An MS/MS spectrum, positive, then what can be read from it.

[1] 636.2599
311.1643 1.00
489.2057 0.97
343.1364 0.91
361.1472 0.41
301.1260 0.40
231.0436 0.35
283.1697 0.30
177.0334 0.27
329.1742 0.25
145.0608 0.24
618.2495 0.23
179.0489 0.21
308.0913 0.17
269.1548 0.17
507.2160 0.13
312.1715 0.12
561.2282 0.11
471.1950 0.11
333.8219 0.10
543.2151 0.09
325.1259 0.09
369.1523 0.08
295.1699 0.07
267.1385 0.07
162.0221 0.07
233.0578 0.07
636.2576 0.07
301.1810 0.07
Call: The ion is C30H42N3O10S+. Class: Carboxylic acids and derivatives. (p = 0.94). RT = 4.7 min.
Peak formulas, by exact mass: 145.0608 C5H9N2O3+ | 162.0221 C5H8NO3S+ | 269.1548 C18H21O2+ | 301.1810 C19H25O3+ | 312.1715 C18H22N3O2+ | 361.1472 C20H25O4S+ | 471.1950 C25H31N2O5S+ | 489.2057 C25H33N2O6S+ | 507.2160 C25H35N2O7S+ | 543.2151 C28H35N2O7S+ | 561.2282 C28H37N2O8S+ | 618.2495 C30H40N3O9S+ | 636.2576 C30H42N3O10S+ (precursor)

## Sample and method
Species: Melissa officinalis
Instrument: Orbitrap Fusion
Study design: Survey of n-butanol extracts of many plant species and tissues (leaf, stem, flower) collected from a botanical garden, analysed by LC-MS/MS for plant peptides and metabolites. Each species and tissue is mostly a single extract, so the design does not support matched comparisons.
Material: leaf
Setting: botanical garden, adult live plants
Study: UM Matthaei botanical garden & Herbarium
